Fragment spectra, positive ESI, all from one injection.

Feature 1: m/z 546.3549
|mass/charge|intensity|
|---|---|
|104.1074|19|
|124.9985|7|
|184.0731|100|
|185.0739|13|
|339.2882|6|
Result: Composition C28H53NO7P+; not identified further. Class: Glycerophospholipids. RT 402 s.
Peaks: 104.1074: C5H14NO+ | 124.9985: C2H6O4P+ | 339.2882: C21H39O3+

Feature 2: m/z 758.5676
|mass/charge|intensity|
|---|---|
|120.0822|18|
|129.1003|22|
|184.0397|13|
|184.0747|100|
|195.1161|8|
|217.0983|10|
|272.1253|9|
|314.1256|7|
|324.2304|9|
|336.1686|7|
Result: Ion C42H81NO8P+, likely [M+H]+ of C42H80NO8P; structure open. RT 352 s.
Peaks: 184.0397: C11H6NO2+ | 195.1161: C15H15+ | 217.0983: C10H18O3P+ | 272.1253: C9H23NO6P+ | 324.2304: C22H30NO+

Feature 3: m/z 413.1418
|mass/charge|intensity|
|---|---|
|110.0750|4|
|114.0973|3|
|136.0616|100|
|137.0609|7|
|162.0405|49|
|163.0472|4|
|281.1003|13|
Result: [M+H]+ of C15H20N6O8. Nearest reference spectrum N6-Threonylcarbamoyladenosine, CC(O)C(NC(=O)Nc1ncnc2c1ncn2C1OC(CO)C(O)C1O)C(=O)O; the fit is partial, so an isomer is as likely. RT 173 s.
Peaks: 136.0616: C5H6N5+ | 162.0405: C6H4N5O+

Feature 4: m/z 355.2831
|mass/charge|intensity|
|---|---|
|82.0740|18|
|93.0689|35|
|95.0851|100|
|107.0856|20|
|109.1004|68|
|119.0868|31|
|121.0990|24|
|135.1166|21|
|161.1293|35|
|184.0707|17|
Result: Ion C21H39O4+, likely [M+H]+ of C21H38O4; structure open. RT 469 s.
Peaks: 93.0689: C7H9+ | 95.0851: C7H11+ | 107.0856: C8H11+ | 109.1004: C8H13+ | 135.1166: C10H15+

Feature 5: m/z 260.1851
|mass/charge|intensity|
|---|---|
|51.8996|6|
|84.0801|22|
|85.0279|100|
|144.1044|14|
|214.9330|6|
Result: Composition C13H26NO4+; not identified further. RT 213 s.
Peaks: 84.0801: C5H10N+ | 85.0279: C4H5O2+

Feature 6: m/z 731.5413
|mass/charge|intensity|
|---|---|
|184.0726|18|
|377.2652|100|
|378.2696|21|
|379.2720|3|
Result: Composition C42H76NaO8+; not identified further. RT 470 s.
Peaks: 377.2652: C21H38NaO4+

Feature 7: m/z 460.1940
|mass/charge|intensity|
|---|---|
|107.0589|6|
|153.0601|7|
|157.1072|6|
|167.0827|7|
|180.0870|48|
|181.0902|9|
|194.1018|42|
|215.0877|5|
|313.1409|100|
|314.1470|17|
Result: 5-methyltetrahydrofolic acid, CN1c2c(nc(N)[nH]c2=O)NCC1CNc1ccc(C(=O)NC(CCC(=O)O)C(=O)O)cc1; C20H25N7O6, [M+H]+. No standard was run. Class: Pteridines and derivatives. RT 155 s.
Peaks: 157.1072: C6H13N4O+ | 194.1018: C7H16NO5+ | 215.0877: C6H11N6O3+
Possible structures for C20H25N7O6 [M+H]+ (probability): 5-methyltetrahydrofolic acid, CN1c2c(nc(N)[nH]c2=O)NCC1CNc1ccc(C(=O)NC(CCC(=O)O)C(=O)O)cc1, p=92% | other, p=8%

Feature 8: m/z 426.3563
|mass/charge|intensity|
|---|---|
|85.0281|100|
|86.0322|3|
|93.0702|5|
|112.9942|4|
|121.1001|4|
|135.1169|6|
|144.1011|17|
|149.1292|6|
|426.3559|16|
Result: Composition C25H48NO4+; not identified further. Class: Fatty Acyls. RT 468 s.
Peaks: 85.0281: C4H5O2+ | 93.0702: C7H9+ | 135.1169: C10H15+ | 144.1011: C7H14NO2+ | 426.3559: C25H48NO4+ (precursor)

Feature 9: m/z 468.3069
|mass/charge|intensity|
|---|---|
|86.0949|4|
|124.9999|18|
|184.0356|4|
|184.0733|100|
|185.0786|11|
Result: Composition C22H47NO7P+; not identified further. Class: Glycerophospholipids. RT 357 s.
Peaks: 124.9999: C2H6O4P+

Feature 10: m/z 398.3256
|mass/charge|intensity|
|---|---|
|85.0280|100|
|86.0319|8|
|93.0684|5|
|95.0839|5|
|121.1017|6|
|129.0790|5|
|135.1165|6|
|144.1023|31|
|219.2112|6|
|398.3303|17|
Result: Fragments are those of a acylcarnitine. Mass fits CAR 16:1, C23H43NO4, as [M+H]+. RT 422 s.
Peaks: 85.0280: C4H5O2+ | 121.1017: C9H13+ | 135.1165: C10H15+ | 144.1023: C7H14NO2+

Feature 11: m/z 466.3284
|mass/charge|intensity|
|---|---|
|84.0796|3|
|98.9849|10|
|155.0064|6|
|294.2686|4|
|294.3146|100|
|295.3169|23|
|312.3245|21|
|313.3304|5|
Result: LPE O-18:1, C23H48NO6P, [M+H]+ (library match). RT 445 s.
Peaks: 294.3146: C20H40N+ | 312.3245: C20H42NO+

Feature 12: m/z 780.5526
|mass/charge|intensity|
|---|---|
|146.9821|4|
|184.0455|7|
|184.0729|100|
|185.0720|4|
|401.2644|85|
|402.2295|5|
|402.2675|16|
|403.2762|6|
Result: Ion C44H79NO8P+, likely [M+H]+ of C44H78NO8P; structure open. RT 466 s.
Peaks: 401.2644: C18H42O7P+

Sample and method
Species: Mus musculus
Mass spectrometer: maXis
Study design: Antibiotic-treated mice were gavaged with individual bile acids (glycocholic, taurocholic, tyrosocholic, or a phenylalanocholic/leucocholic/tyrosocholic mix) or vehicle. Tissues and blood from many body sites were profiled by LC-MS to map bile acid distribution.
Run details: extract: methanol-water (7:3); treatment: gavage of Taurocholic acid; material: esophagus; background: antibiotic treated (ampicillin, vancomycin, neomycin, metronidazole); method: C18 reverse phase, ESI positive, maXis Impact HD; health: healthy
Study: Antibiotic Mice All Tissue
Keywords: Antibiotics, Bile Acids, Mice tissue
